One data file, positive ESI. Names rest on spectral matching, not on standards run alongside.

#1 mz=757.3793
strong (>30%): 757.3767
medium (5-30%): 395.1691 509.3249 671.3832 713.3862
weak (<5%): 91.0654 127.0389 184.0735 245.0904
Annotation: Ion C39H58NaO13+, likely [M+Na]+ of C39H58O13; structure open. Eluted at 4.0 min.
Peak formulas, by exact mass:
757.3767: precursor
713.3862: C38H58NaO11+ (loss of CO2)
184.0735: C9H12O4+•
127.0389: C6H7O3+

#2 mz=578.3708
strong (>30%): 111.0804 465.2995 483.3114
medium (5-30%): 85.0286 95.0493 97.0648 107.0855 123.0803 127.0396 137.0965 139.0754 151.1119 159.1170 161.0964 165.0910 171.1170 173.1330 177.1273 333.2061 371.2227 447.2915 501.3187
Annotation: [M+NH4]+ of C32H48O8. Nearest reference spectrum Cucurbitacin q1, C12(C)CC(=O)C3(C)C4CC(O)C(O)C(C)(C)C4=CCC3C1(C)CC(O)C2C(C)(O)C(=O)C=CC(C)(C)OC(C)=O; the fit is partial, so an isomer is as likely. Belongs to Lipids and lipid-like molecules > Steroids and steroid derivatives. Eluted at 4.0 min.
Peak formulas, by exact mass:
483.3114: C30H43O5+ (loss of C2H9NO3)
465.2995: C30H41O4+
447.2915: C30H39O3+
333.2061: C20H29O4+
173.1330: C13H17+
171.1170: C13H15+
161.0964: C11H13O+
159.1170: C12H15+
151.1119: C10H15O+
139.0754: C8H11O2+
137.0965: C9H13O+
123.0803: C8H11O+
111.0804: C7H11O+
107.0855: C8H11+
97.0648: C6H9O+
95.0493: C6H7O+

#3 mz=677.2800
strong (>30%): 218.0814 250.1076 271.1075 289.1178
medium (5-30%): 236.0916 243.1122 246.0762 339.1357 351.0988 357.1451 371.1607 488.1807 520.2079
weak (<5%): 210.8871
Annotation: Not annotated. Eluted at 4.0 min.

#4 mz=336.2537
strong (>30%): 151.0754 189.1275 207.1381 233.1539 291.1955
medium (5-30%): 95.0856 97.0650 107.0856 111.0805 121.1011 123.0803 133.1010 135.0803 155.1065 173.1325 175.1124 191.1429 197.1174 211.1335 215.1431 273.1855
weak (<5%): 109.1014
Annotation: Composition C20H34NO3+; not identified further. Eluted at 4.1 min.
Peak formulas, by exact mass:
291.1955: C18H27O3+ (loss of C2H7N)
273.1855: C18H25O2+ (loss of C2H9NO)
233.1539: C15H21O2+
211.1335: C12H19O3+
207.1381: C13H19O2+
197.1174: C11H17O3+
191.1429: C13H19O+
189.1275: C13H17O+
175.1124: C12H15O+
173.1325: C13H17+
155.1065: C9H15O2+
151.0754: C9H11O2+
135.0803: C9H11O+
133.1010: C10H13+
123.0803: C8H11O+
121.1011: C9H13+
111.0805: C7H11O+
109.1014: C8H13+
107.0856: C8H11+
97.0650: C6H9O+
95.0856: C7H11+

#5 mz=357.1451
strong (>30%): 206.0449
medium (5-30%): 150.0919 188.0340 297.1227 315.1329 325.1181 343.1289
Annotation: Ion C19H21N2O5+; neutral C19H20N2O5, RDBE 11; structure open. Eluted at 4.1 min.
Peak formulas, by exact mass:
343.1289: C18H19N2O5+ (loss of CH2)
325.1181: C18H17N2O4+ (loss of CH4O)
315.1329: C17H19N2O4+ (loss of C2H2O)
297.1227: C17H17N2O3+ (loss of C2H4O2)
206.0449: C10H8NO4+
188.0340: C10H6NO3+
150.0919: C9H12NO+

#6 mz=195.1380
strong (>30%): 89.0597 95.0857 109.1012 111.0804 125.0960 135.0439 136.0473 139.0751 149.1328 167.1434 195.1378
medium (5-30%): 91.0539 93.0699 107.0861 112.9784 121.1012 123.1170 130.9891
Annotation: Composition C12H19O2+; not identified further. Eluted at 4.1 min.
Peak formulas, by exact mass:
195.1378: precursor
167.1434: C11H19O+ (loss of CO)
149.1328: C11H17+ (loss of CH2O2)
139.0751: C8H11O2+ (loss of C4H8)
125.0960: C8H13O+ (loss of C4H6O)
123.1170: C9H15+ (loss of C3H4O2)
121.1012: C9H13+ (loss of C3H6O2)
111.0804: C7H11O+ (loss of C5H8O)
109.1012: C8H13+ (loss of C4H6O2)
107.0861: C8H11+ (loss of C4H8O2)
95.0857: C7H11+
93.0699: C7H9+
91.0539: C7H7+

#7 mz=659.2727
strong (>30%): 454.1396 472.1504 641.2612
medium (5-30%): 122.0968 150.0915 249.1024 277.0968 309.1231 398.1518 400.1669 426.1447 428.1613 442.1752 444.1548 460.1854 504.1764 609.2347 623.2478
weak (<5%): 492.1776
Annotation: Ion C35H39N4O9+, likely [M+H]+ of C35H38N4O9; structure open. Class: Tetrapyrroles and derivatives. Eluted at 4.2 min.
Peak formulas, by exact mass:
641.2612: C35H37N4O8+ (loss of H2O)
623.2478: C35H35N4O7+ (loss of 2 H2O)
609.2347: C34H33N4O7+ (loss of CH6O2)
504.1764: C27H26N3O7+
492.1776: C26H26N3O7+
472.1504: C26H22N3O6+
460.1854: C26H26N3O5+
454.1396: C26H20N3O5+
444.1548: C25H22N3O5+
442.1752: C26H24N3O4+
428.1613: C25H22N3O4+
426.1447: C25H20N3O4+
400.1669: C24H22N3O3+
309.1231: C18H17N2O3+
277.0968: C17H13N2O2+
249.1024: C16H13N2O+
150.0915: C9H12NO+
122.0968: C8H12N+

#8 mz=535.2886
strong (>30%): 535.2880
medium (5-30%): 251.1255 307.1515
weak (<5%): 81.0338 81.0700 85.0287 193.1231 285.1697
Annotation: Ion C27H44NaO9+, likely [M+Na]+ of C27H44O9; structure open. Eluted at 4.2 min.
Peak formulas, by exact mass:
535.2880: precursor
307.1515: C15H24NaO5+
285.1697: C15H25O5+
251.1255: C12H20NaO4+
193.1231: C12H17O2+
85.0287: C4H5O2+
81.0700: C6H9+
81.0338: C5H5O+

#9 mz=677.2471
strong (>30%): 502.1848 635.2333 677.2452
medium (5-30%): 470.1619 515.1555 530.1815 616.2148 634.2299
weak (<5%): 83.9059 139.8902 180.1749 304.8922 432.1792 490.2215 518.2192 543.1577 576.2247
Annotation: Not annotated. Eluted at 4.2 min.

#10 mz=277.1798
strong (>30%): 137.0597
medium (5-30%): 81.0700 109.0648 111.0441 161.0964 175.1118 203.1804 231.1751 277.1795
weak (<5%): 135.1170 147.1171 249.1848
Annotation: Composition C17H25O3+; not identified further. Eluted at 4.4 min.
Peak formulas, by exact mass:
277.1795: precursor
249.1848: C16H25O2+ (loss of CO)
231.1751: C16H23O+ (loss of CH2O2)
203.1804: C15H23+ (loss of C2H2O3)
175.1118: C12H15O+
161.0964: C11H13O+
147.1171: C11H15+
137.0597: C8H9O2+
135.1170: C10H15+
111.0441: C6H7O2+
109.0648: C7H9O+
81.0700: C6H9+

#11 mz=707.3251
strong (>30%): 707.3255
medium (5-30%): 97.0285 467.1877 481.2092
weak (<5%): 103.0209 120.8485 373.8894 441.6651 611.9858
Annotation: Unassigned. Eluted at 4.4 min.

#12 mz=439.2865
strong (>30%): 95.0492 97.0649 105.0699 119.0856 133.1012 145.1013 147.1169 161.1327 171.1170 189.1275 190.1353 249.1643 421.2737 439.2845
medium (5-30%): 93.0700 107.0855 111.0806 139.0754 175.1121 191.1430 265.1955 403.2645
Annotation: Composition C28H39O4+; not identified further. Class: Steroids and steroid derivatives. Eluted at 4.4 min.
Peak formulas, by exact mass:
439.2845: precursor
421.2737: C28H37O3+ (loss of H2O)
403.2645: C28H35O2+ (loss of 2 H2O)
265.1955: C20H25+
249.1643: C19H21+
191.1430: C13H19O+
190.1353: C13H18O+•
189.1275: C13H17O+
175.1121: C12H15O+
171.1170: C13H15+
161.1327: C12H17+
147.1169: C11H15+
145.1013: C11H13+
139.0754: C8H11O2+
133.1012: C10H13+
119.0856: C9H11+
111.0806: C7H11O+
107.0855: C8H11+
105.0699: C8H9+
97.0649: C6H9O+
95.0492: C6H7O+
93.0700: C7H9+

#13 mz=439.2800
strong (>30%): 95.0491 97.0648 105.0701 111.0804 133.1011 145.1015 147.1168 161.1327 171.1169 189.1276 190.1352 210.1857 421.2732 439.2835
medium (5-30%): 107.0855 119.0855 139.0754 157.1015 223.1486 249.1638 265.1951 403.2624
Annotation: No confident match or formula. Eluted at 4.4 min.

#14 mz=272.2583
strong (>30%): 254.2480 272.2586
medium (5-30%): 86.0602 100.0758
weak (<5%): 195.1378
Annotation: Ion C16H34NO2+, likely [M+H]+ of C16H33NO2; structure open. Eluted at 4.5 min.
Peak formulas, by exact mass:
272.2586: precursor
254.2480: C16H32NO+ (loss of H2O)
100.0758: C5H10NO+
86.0602: C4H8NO+
Structure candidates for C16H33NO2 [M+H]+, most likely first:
CCCCCCCCCCCCN1CCOC(O)C1 (in silico) 0.11
something else 0.89

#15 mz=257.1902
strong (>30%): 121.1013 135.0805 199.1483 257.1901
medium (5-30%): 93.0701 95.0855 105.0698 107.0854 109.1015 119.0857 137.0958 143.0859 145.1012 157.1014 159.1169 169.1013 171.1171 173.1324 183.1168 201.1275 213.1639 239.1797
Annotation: Composition C18H25O+; not identified further. Class: Prenol lipids. Eluted at 4.6 min.
Peak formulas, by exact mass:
257.1901: precursor
239.1797: C18H23+ (loss of H2O)
213.1639: C16H21+ (loss of C2H4O)
201.1275: C14H17O+ (loss of C4H8)
199.1483: C15H19+ (loss of C3H6O)
183.1168: C14H15+ (loss of C4H10O)
173.1324: C13H17+ (loss of C5H8O)
171.1171: C13H15+ (loss of C5H10O)
169.1013: C13H13+ (loss of C5H12O)
159.1169: C12H15+ (loss of C6H10O)
157.1014: C12H13+
145.1012: C11H13+
143.0859: C11H11+
137.0958: C9H13O+
135.0805: C9H11O+
121.1013: C9H13+
119.0857: C9H11+
109.1015: C8H13+
107.0854: C8H11+
105.0698: C8H9+
95.0855: C7H11+
93.0701: C7H9+

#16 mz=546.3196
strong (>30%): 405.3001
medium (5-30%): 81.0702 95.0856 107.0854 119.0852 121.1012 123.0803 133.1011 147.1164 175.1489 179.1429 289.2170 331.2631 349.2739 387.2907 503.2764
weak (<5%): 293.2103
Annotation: Composition C27H49NO8P+; not identified further. Class: Glycerophospholipids. Eluted at 4.6 min.
Peak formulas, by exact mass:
503.2764: C25H44O8P+ (loss of C2H5N)
405.3001: C25H41O4+
387.2907: C25H39O3+
349.2739: C22H37O3+
331.2631: C22H35O2+
293.2103: C18H29O3+
289.2170: C19H29O2+
179.1429: C12H19O+
175.1489: C13H19+
147.1164: C11H15+
133.1011: C10H13+
123.0803: C8H11O+
121.1012: C9H13+
119.0852: C9H11+
107.0854: C8H11+
95.0856: C7H11+
81.0702: C6H9+

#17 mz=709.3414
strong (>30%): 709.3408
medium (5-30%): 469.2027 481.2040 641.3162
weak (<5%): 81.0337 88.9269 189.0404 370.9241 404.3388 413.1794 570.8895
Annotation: Unassigned. Eluted at 4.8 min.

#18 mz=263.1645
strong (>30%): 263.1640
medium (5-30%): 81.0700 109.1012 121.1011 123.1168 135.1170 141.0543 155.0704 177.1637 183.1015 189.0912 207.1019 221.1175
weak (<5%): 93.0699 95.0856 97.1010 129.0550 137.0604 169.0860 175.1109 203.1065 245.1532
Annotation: Ion C16H23O3+, likely [M+H]+ of C16H22O3; structure open. Eluted at 4.8 min.
Peak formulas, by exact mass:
263.1640: precursor
245.1532: C16H21O2+ (loss of H2O)
221.1175: C13H17O3+ (loss of C3H6)
207.1019: C12H15O3+ (loss of C4H8)
203.1065: C13H15O2+ (loss of C3H8O)
189.0912: C12H13O2+ (loss of C4H10O)
183.1015: C10H15O3+ (loss of C6H8)
177.1637: C13H21+ (loss of C3H2O3)
175.1109: C12H15O+ (loss of C4H8O2)
169.0860: C9H13O3+ (loss of C7H10)
155.0704: C8H11O3+
141.0543: C7H9O3+
137.0604: C8H9O2+
135.1170: C10H15+
129.0550: C6H9O3+
123.1168: C9H15+
121.1011: C9H13+
109.1012: C8H13+
97.1010: C7H13+
95.0856: C7H11+
93.0699: C7H9+
81.0700: C6H9+

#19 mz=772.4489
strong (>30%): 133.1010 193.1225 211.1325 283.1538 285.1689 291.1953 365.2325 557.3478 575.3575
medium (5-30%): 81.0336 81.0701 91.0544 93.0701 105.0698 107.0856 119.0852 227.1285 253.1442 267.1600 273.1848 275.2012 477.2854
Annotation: Ion C39H66NO14+, likely [M+NH4]+ of C39H62O14; structure open. Eluted at 4.9 min.
Peak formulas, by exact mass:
575.3575: C33H51O8+
477.2854: C27H41O7+
365.2325: C21H33O5+
291.1953: C18H27O3+
285.1689: C15H25O5+
283.1538: C15H23O5+
275.2012: C18H27O2+
273.1848: C18H25O2+
267.1600: C15H23O4+
253.1442: C14H21O4+
227.1285: C12H19O4+
211.1325: C12H19O3+
193.1225: C12H17O2+
133.1010: C10H13+
119.0852: C9H11+
107.0856: C8H11+
105.0698: C8H9+
93.0701: C7H9+
91.0544: C7H7+
81.0701: C6H9+
81.0336: C5H5O+

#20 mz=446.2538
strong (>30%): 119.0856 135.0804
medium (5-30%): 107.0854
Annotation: Ion C25H36NO6+, likely [M+NH4]+ of C25H32O6; structure open. Eluted at 4.9 min.
Peak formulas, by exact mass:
135.0804: C9H11O+
119.0856: C9H11+
107.0854: C8H11+
Structure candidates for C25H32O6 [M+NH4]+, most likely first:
Cc1ccc(C2OC(C(O)CO)C3OC(c4ccc(C)c(C)c4)OC(C)C3O2)cc1C 0.13
Cc1ccc(C2OC3COC(c4ccc(C(C)C)cc4)OC3C(C(O)CO)O2)cc1C 0.09
Cc1ccc(C2OCC3OC(c4ccc(C(C)C)cc4)OC(C(O)CO)C3O2)cc1C 0.05
something else 0.73

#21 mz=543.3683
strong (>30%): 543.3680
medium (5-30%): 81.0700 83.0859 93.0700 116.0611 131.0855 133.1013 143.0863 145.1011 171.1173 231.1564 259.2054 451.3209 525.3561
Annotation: Composition C33H51O6+; not identified further. Class: Prenol lipids. Eluted at 4.9 min.
Peak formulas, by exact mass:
543.3680: precursor
525.3561: C33H49O5+ (loss of H2O)
451.3209: C30H43O3+ (loss of C3H8O3)
259.2054: C18H27O+
171.1173: C13H15+
145.1011: C11H13+
143.0863: C11H11+
133.1013: C10H13+
131.0855: C10H11+
93.0700: C7H9+
83.0859: C6H11+
81.0700: C6H9+

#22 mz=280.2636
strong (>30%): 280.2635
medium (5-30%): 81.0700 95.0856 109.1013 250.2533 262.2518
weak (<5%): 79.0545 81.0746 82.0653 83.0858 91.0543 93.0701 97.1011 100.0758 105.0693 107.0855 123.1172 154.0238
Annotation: Composition C18H34NO+; not identified further. Eluted at 4.9 min.
Peak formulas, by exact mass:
280.2635: precursor
262.2518: C18H32N+ (loss of H2O)
250.2533: C17H32N+ (loss of CH2O)
123.1172: C9H15+
109.1013: C8H13+
107.0855: C8H11+
105.0693: C8H9+
100.0758: C5H10NO+
97.1011: C7H13+
95.0856: C7H11+
93.0701: C7H9+
91.0543: C7H7+
83.0858: C6H11+
82.0653: C5H8N+
81.0700: C6H9+
79.0545: C6H7+

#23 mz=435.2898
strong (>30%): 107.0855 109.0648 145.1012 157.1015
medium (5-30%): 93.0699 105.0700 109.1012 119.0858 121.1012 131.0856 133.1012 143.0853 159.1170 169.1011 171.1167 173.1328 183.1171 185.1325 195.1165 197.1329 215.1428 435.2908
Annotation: Composition C29H39O3+; not identified further. Eluted at 5.0 min.
Peak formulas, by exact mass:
435.2908: precursor
215.1428: C15H19O+
197.1329: C15H17+
195.1165: C15H15+
185.1325: C14H17+
183.1171: C14H15+
173.1328: C13H17+
171.1167: C13H15+
169.1011: C13H13+
159.1170: C12H15+
157.1015: C12H13+
145.1012: C11H13+
143.0853: C11H11+
133.1012: C10H13+
131.0856: C10H11+
121.1012: C9H13+
119.0858: C9H11+
109.1012: C8H13+
109.0648: C7H9O+
107.0855: C8H11+
105.0700: C8H9+
93.0699: C7H9+

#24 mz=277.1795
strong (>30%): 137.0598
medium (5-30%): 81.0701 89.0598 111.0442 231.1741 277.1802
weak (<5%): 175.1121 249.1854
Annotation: Composition C17H25O3+; not identified further. Eluted at 5.0 min.
Peak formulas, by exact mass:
277.1802: precursor
249.1854: C16H25O2+ (loss of CO)
231.1741: C16H23O+ (loss of CH2O2)
175.1121: C12H15O+
137.0598: C8H9O2+
111.0442: C6H7O2+
81.0701: C6H9+

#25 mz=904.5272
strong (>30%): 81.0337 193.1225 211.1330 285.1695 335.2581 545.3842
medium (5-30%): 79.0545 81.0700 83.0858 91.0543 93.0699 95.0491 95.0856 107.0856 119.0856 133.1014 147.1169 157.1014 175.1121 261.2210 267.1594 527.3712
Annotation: Ion C45H78NO17+, likely [M+NH4]+ of C45H74O17; structure open. Eluted at 5.1 min.
Peak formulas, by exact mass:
545.3842: C33H53O6+
527.3712: C33H51O5+
335.2581: C21H35O3+
285.1695: C15H25O5+
267.1594: C15H23O4+
261.2210: C18H29O+
211.1330: C12H19O3+
193.1225: C12H17O2+
175.1121: C12H15O+
157.1014: C12H13+
147.1169: C11H15+
133.1014: C10H13+
119.0856: C9H11+
107.0856: C8H11+
95.0856: C7H11+
95.0491: C6H7O+
93.0699: C7H9+
91.0543: C7H7+
83.0858: C6H11+
81.0700: C6H9+
81.0337: C5H5O+
79.0545: C6H7+

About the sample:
Sample origin: Cucumis melo
Instrument: q-exactive
This injection: treatment: untreated seeds (control); material: leaf; time: 45 days plant
Project: Bacterized plants 2 - control and 3610
Keywords: Bacillus, melon
